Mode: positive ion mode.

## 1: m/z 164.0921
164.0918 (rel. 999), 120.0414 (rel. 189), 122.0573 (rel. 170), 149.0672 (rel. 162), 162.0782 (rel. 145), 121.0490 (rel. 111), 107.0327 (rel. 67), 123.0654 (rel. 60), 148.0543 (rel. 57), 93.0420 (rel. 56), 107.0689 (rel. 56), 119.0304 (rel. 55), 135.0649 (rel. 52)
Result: C7H9N5, [M+H]+: 6-dimethylaminopurine or an isomer (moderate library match). CN(C)c1ncnc2nc[nH]c12. Class: Organoheterocyclic compounds / Imidazopyrimidines. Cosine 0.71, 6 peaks. Retention time: 24 s.
Peak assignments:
- 120.0414 C5H4N4+•
- 121.0490 C5H5N4+
- 122.0573 C5H6N4+•
- 149.0672 C6H7N5+•
- 164.0918 C7H10N5+ precursor

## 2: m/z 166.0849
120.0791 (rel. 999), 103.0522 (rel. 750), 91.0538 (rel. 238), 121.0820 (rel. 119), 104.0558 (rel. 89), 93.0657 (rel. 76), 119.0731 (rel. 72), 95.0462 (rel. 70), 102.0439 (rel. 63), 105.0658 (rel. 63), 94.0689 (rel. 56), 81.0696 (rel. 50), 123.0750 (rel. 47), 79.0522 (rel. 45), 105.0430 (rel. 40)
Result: [M+H]+, C9H11NO2, NC(Cc1ccccc1)C(=O)O, Phenylalanine [level 2] No standard was run, so an isomer is possible. Compound class: Organic acids and derivatives > Carboxylic acids and derivatives. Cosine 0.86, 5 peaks. Retention time: 31 s.
Peak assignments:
- 91.0538 C7H7+ benzyl/tropylium
- 103.0522 C8H7+
- 120.0791 C8H10N+ phenylalanine immonium

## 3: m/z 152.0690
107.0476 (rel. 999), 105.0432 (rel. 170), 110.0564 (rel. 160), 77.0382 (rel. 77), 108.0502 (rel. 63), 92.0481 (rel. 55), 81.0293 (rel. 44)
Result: Composition C8H10NO2+; not identified further. Estimated probability 0.94. Retention time: 90 s.
Peak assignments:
- 77.0382 C6H5+
- 92.0481 C6H6N+
- 107.0476 C7H7O+

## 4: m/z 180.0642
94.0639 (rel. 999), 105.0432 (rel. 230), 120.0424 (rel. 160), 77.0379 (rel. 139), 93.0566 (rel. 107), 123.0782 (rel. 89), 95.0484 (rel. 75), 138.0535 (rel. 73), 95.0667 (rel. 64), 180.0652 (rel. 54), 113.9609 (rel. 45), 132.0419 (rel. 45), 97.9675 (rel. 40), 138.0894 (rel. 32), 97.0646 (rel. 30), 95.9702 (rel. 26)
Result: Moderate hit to 4-Acetamidobenzoic acid, CC(=O)Nc1ccc(C(=O)O)cc1; C9H9NO3 as [M+H]+. The formula is firmer than the structure. Belongs to Benzenoids > Benzene and substituted derivatives. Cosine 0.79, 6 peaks. Retention time: 129 s.
Peak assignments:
- 77.0379 C6H5+
- 93.0566 C6H7N+•
- 94.0639 C6H8N+
- 120.0424 C7H6NO+
- 138.0535 C7H8NO2+
- 180.0652 C9H10NO3+ precursor

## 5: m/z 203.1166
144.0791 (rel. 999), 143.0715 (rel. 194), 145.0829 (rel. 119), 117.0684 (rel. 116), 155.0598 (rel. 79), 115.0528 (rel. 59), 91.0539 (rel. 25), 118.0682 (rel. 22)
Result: Neutral formula C12H14N2O ([M+H]+); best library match N-Acetyltryptamine, SMILES CC(=O)NCCc1c[nH]c2ccccc12. Retention time: 189 s.
Peak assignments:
- 91.0539 C7H7+
- 115.0528 C9H7+
- 117.0684 C9H9+
- 143.0715 C10H9N+•
- 144.0791 C10H10N+ from *CCc1c[nH]c2ccccc12
- 155.0598 C10H7N2+

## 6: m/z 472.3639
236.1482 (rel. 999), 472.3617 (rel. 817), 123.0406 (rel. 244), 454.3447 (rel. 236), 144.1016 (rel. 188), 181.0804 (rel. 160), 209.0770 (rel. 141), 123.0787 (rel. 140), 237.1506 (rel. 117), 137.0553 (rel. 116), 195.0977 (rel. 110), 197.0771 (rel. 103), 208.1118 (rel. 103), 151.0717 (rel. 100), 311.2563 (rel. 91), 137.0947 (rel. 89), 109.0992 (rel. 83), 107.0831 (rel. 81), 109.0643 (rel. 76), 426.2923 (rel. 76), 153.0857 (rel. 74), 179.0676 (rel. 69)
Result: [M+H]+ of LDGTS 16:1, C26H49NO6 (rule-based lipid annotation). Double-bond position and branching are not determined. Retention time: 297 s.
Peak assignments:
- 109.0643 C7H9O+
- 109.0992 C8H13+
- 137.0947 C9H13O+
- 179.0676 C10H11O3+
- 236.1482 C10H22NO5+
- 311.2563 C19H35O3+
- 472.3617 C26H50NO6+ precursor

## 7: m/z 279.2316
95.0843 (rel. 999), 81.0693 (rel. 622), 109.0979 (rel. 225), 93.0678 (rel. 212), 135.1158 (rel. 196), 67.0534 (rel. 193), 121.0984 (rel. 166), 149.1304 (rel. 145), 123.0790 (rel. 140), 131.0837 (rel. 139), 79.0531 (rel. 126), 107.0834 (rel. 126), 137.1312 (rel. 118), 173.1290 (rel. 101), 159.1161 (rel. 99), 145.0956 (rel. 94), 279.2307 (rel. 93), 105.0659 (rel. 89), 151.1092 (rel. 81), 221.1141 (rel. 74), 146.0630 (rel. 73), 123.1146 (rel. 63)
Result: Composition C18H31O2+; not identified further. Class: Fatty Acyls. Estimated probability 1.00. Retention time: 303 s.
Peak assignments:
- 67.0534 C5H7+
- 79.0531 C6H7+
- 81.0693 C6H9+
- 95.0843 C7H11+
- 123.1146 C9H15+
- 131.0837 C10H11+
- 135.1158 C10H15+
- 137.1312 C10H17+
- 149.1304 C11H17+
- 151.1092 C10H15O+
- 279.2307 C18H31O2+ precursor

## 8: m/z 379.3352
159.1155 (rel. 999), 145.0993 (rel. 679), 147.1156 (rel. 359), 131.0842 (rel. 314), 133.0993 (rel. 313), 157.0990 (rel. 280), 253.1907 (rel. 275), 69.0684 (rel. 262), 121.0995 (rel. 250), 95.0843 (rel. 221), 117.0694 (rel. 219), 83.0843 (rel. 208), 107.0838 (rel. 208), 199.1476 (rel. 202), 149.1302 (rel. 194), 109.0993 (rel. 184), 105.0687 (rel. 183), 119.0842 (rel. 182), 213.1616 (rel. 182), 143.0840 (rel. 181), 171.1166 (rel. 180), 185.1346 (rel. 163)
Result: Composition C28H43+; not identified further. Estimated probability 0.92. Retention time: 338 s.
Peak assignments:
- 69.0684 C5H9+
- 83.0843 C6H11+
- 95.0843 C7H11+
- 105.0687 C8H9+
- 107.0838 C8H11+
- 109.0993 C8H13+
- 117.0694 C9H9+
- 119.0842 C9H11+
- 121.0995 C9H13+
- 131.0842 C10H11+
- 133.0993 C10H13+
- 143.0840 C11H11+
- 145.0993 C11H13+
- 147.1156 C11H15+
- 149.1302 C11H17+
- 157.0990 C12H13+
- 159.1155 C12H15+
- 213.1616 C16H21+

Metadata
Species: Penicillium aurantiocandidum
Mass spectrometer: impact HD
Preparation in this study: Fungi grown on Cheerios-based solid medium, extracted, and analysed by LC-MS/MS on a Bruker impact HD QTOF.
Medium: Cheerios-based medium
Material: fungal culture extract
Dataset: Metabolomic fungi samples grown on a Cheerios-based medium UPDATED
